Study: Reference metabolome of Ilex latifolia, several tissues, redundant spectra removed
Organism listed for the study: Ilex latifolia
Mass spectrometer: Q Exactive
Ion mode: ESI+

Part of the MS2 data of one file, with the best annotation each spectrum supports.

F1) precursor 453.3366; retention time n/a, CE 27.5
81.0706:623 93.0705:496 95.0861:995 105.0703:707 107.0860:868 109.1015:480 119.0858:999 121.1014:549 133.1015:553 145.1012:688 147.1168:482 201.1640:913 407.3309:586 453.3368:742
Ion formula C30H45O3+; adduct and structure open. Class: Prenol lipids.

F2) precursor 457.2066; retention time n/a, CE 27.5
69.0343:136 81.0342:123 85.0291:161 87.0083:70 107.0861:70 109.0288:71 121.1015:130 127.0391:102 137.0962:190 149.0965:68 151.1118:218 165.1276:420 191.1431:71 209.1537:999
Ion formula C22H33O10+; adduct and structure open. Class: Fatty Acyls.

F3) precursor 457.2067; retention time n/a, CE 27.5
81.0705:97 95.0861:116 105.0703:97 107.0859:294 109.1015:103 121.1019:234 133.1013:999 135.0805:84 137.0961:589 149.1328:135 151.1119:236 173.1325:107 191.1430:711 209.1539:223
C22H33O10+; most likely C22H32O10 as [M+H]+. No structure assigned. Class: Fatty Acyls.
Chance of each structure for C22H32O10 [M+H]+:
- CC1=CC(=O)CC(C)(C)C1C=CC(C)OC1OC(COC(=O)CC(=O)O)C(O)C(O)C1O (in silico) (0.21)
- none of these (0.79)

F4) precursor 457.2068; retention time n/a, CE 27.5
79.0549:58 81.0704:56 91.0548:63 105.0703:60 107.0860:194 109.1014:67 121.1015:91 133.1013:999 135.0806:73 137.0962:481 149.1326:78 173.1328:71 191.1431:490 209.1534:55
Ion formula C22H33O10+; adduct and structure open. Class: Fatty Acyls.

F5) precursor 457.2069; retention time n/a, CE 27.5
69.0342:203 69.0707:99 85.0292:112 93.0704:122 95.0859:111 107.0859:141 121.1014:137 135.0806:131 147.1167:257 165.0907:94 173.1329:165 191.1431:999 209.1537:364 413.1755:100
C22H33O10+; most likely C22H32O10 as [M+H]+. No structure assigned.
Chance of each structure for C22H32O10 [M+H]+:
- CC1=CC(=O)CC(C)(C)C1C=CC(C)OC1OC(COC(=O)CC(=O)O)C(O)C(O)C1O (in silico) (0.14)
- none of these (0.86)

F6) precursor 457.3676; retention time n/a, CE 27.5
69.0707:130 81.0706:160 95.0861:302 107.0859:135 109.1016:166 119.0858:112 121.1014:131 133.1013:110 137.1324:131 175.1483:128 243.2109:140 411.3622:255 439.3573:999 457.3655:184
C30H49O3+; most likely C30H48O3 as [M+H]+. No structure assigned.

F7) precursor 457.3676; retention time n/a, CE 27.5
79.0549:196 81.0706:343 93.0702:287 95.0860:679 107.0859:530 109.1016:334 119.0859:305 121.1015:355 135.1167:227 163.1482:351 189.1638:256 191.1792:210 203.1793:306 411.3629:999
C30H49O3+; most likely C30H48O3 as [M+H]+. No structure assigned. Class: Prenol lipids.
Chance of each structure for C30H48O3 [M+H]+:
- Oleanolic acid, CC1(C)CCC2(C(=O)O)CCC3(C)C(=CCC4C5(C)CCC(O)C(C)(C)C5CCC43C)C2C1 (0.30)
- Ursolic acid, CC1CCC2(C(=O)O)CCC3(C)C(=CCC4C5(C)CCC(O)C(C)(C)C5CCC43C)C2C1C (0.15)
- CC(C)=C1CCC2(C(=O)O)CCC3(C)C(CCC4C5(C)CCC(O)C(C)(C)C5CCC43C)C12 (0.08)
- 28-oxoallobetulin, CC1(C)CCC23CCC4(C)C(CCC5C6(C)CCC(O)C(C)(C)C6CCC54C)C2C1OC3=O (0.04)
- Maprounic acid, CC1(C)CCC2(C(=O)O)CC=C3C(C)(CCC4C3(C)CCC3C(C)(C)C(O)CCC43C)C2C1 (0.03)
- none of these (0.40)

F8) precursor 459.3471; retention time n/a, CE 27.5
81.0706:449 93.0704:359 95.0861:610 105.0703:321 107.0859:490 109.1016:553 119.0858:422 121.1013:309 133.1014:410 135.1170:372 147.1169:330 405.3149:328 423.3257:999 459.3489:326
C29H47O4+; most likely C29H46O4 as [M+H]+. No structure assigned. Class: Prenol lipids.

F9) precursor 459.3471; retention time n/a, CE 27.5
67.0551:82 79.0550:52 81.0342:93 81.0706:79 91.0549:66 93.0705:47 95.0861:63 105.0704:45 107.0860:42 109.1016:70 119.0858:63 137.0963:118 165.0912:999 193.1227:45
Ion formula C29H47O4+; adduct and structure open. Class: Prenol lipids.

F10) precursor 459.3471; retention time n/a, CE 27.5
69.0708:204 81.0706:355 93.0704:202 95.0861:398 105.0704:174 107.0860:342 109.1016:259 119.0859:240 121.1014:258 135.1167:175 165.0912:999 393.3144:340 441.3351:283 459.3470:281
Ion formula C29H47O4+; adduct and structure open.

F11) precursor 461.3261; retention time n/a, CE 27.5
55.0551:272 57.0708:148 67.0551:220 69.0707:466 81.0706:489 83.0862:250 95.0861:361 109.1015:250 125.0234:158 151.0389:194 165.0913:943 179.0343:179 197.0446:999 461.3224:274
Ion formula C28H45O5+; adduct and structure open.
Chance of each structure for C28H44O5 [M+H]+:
- Cc1c(C)c2c(c(C)c1OC(=O)CCC(=O)O)CCC(C)(CCCC(C)CCCC(C)C)O2 (0.10)
- Cc1c(C)c2c(c(C)c1O)CCC(C)(CCCC(C)CCCC(C)CCCC(=O)C(=O)O)O2 (in silico) (0.04)
- Cc1c(C)c(C(CC(=O)O)C(=O)O)c(C)c2c1OC(C)(CCCC(C)CCCC(C)C)CC2 (0.04)
- none of these (0.82)

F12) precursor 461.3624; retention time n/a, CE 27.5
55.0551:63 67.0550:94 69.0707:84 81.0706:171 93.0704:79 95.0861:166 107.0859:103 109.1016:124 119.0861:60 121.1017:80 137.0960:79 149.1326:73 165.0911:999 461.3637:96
Ion formula C29H49O4+; adduct and structure open. Class: Prenol lipids.

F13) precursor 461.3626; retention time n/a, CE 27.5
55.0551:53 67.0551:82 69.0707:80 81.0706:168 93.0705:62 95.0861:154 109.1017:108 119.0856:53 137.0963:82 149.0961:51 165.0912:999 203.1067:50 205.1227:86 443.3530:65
Ion formula C29H49O4+; adduct and structure open. Class: Prenol lipids.

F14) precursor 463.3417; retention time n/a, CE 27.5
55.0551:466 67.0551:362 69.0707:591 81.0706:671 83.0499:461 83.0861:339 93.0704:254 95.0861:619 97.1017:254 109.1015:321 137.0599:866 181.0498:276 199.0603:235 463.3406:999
Ion formula C28H47O5+; adduct and structure open.

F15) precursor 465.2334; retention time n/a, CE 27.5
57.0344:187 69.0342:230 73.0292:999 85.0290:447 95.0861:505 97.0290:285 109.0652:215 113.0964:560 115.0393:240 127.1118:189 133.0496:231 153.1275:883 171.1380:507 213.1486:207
Ion formula C21H37O11+; adduct and structure open.

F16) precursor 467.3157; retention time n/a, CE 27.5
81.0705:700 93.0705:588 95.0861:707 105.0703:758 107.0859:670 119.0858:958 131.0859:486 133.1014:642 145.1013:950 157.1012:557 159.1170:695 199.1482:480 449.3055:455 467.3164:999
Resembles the [M+H-H2O]+ spectrum of enoxolone (CC1(C(=O)O)CCC2(C)CCC3(C)C(=CC(=O)C4C5(C)CCC(O)C(C)(C)C5CCC43C)C2C1, m/z 453.3363); the precursor differs by +O -H2. Ion formula C30H43O4+. Suggests CH2 oxidized to a carbonyl. The link is tentative.

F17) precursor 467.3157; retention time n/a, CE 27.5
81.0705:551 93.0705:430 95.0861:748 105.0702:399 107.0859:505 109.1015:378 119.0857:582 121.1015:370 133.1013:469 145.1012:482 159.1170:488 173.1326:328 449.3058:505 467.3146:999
Ion formula C30H43O4+; adduct and structure open.

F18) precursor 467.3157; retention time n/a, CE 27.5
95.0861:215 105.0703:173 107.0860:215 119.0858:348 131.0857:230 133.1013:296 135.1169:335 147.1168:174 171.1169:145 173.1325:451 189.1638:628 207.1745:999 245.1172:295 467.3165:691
Ion formula C30H43O4+; adduct and structure open.

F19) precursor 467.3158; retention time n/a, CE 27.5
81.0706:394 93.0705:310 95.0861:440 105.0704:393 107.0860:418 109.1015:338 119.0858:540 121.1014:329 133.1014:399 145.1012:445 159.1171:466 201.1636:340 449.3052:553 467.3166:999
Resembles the [M+H-H2O]+ spectrum of enoxolone (CC1(C(=O)O)CCC2(C)CCC3(C)C(=CC(=O)C4C5(C)CCC(O)C(C)(C)C5CCC43C)C2C1, m/z 453.3363); the precursor differs by +O -H2. Ion formula C30H43O4+. Probably CH2 oxidized to a carbonyl; the site is not known. The formula is firmer than the structure.

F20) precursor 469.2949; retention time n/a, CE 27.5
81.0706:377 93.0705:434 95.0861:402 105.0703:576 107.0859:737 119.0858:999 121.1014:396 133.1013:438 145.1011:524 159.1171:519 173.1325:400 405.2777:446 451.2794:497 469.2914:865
Not annotated.

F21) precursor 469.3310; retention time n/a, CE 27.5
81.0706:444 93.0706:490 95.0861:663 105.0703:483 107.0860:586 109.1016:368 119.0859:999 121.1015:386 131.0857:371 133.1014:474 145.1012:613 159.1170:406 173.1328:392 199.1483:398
C30H45O4+; most likely C30H44O4 as [M+H]+. No structure assigned. Class: Prenol lipids.

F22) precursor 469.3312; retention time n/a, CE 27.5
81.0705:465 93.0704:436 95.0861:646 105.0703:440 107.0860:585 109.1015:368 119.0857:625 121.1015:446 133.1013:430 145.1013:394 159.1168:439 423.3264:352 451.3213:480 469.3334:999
C30H45O4+; most likely C30H44O4 as [M+H]+. No structure assigned. Class: Prenol lipids.
Chance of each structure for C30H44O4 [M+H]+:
- CC1(C(=O)O)CCC2(C)CCC3(C)C(=C2C1)CC(=O)C1C2(C)CCC(=O)C(C)(C)C2CCC13C (0.08)
- CC1(C)CCC23CCC4(C)C(CCC5C6(C)CC(=O)C(=O)C(C)(C)C6CCC54C)C2C1OC3=O (0.03)
- none of these (0.89)

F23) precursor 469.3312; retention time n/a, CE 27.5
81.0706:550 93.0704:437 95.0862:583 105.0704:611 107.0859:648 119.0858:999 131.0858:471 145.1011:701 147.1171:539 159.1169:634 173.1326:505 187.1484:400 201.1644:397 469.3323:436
C30H45O4+; most likely C30H44O4 as [M+H]+. No structure assigned. Class: Prenol lipids.
Chance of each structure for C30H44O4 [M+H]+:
- CC1(C(=O)O)CCC2(C)CCC3(C)C(=C2C1)CC(=O)C1C2(C)CCC(=O)C(C)(C)C2CCC13C (0.08)
- CC1(C)CCC23CCC4(C)C(CCC5C6(C)CC(=O)C(=O)C(C)(C)C6CCC54C)C2C1OC3=O (0.03)
- none of these (0.89)

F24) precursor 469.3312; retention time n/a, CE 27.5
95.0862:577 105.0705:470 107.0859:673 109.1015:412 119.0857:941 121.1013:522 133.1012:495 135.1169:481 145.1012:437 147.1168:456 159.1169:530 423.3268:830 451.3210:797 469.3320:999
C30H45O4+; most likely C30H44O4 as [M+H]+. No structure assigned. Class: Prenol lipids.
Chance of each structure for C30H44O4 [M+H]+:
- CC1(C(=O)O)CCC2(C)CCC3(C)C(=C2C1)CC(=O)C1C2(C)CCC(=O)C(C)(C)C2CCC13C (0.08)
- CC1(C)CCC23CCC4(C)C(CCC5C6(C)CC(=O)C(=O)C(C)(C)C6CCC54C)C2C1OC3=O (0.03)
- none of these (0.89)

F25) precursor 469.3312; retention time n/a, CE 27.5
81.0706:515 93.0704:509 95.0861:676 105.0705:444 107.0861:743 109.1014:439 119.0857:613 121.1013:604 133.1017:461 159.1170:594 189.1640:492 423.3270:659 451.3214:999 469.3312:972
C30H45O4+; most likely C30H44O4 as [M+H]+. No structure assigned. Class: Prenol lipids.

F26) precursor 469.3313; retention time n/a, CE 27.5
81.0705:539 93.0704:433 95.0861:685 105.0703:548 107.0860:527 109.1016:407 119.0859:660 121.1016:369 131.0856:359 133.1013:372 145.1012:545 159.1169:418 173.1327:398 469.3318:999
C30H45O4+; most likely C30H44O4 as [M+H]+. No structure assigned. Class: Prenol lipids.
Chance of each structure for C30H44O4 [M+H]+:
- CC1(C(=O)O)CCC2(C)CCC3(C)C(=C2C1)CC(=O)C1C2(C)CCC(=O)C(C)(C)C2CCC13C (0.08)
- CC1(C)CCC23CCC4(C)C(CCC5C6(C)CC(=O)C(=O)C(C)(C)C6CCC54C)C2C1OC3=O (0.03)
- none of these (0.89)

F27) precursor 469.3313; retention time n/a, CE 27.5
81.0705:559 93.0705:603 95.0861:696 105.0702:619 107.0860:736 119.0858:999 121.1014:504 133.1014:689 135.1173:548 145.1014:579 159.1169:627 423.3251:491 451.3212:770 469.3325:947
C30H45O4+; most likely C30H44O4 as [M+H]+. No structure assigned. Class: Prenol lipids.
Chance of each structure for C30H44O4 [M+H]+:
- CC1(C(=O)O)CCC2(C)CCC3(C)C(=C2C1)CC(=O)C1C2(C)CCC(=O)C(C)(C)C2CCC13C (0.08)
- CC1(C)CCC23CCC4(C)C(CCC5C6(C)CC(=O)C(=O)C(C)(C)C6CCC54C)C2C1OC3=O (0.03)
- none of these (0.89)

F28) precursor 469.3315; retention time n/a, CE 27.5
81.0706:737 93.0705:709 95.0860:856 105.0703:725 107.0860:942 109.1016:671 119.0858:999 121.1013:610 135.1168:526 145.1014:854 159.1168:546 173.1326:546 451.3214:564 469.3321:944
C30H45O4+; most likely C30H44O4 as [M+H]+. No structure assigned. Class: Prenol lipids.

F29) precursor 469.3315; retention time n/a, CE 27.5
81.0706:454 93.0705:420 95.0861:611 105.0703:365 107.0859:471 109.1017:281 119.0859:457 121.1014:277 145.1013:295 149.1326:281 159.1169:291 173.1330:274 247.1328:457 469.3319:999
C30H45O4+; most likely C30H44O4 as [M+H]+. No structure assigned. Class: Prenol lipids.
Chance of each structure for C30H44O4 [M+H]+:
- CC1(C(=O)O)CCC2(C)CCC3(C)C(=C2C1)CC(=O)C1C2(C)CCC(=O)C(C)(C)C2CCC13C (0.08)
- CC1(C)CCC23CCC4(C)C(CCC5C6(C)CC(=O)C(=O)C(C)(C)C6CCC54C)C2C1OC3=O (0.03)
- none of these (0.89)

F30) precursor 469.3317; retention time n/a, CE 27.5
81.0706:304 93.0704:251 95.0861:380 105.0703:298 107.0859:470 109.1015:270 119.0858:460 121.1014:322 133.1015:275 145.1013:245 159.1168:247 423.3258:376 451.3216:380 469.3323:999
C30H45O4+; most likely C30H44O4 as [M+H]+. No structure assigned. Class: Prenol lipids.
Chance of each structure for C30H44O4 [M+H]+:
- CC1(C(=O)O)CCC2(C)CCC3(C)C(=C2C1)CC(=O)C1C2(C)CCC(=O)C(C)(C)C2CCC13C (0.08)
- CC1(C)CCC23CCC4(C)C(CCC5C6(C)CC(=O)C(=O)C(C)(C)C6CCC54C)C2C1OC3=O (0.03)
- none of these (0.89)
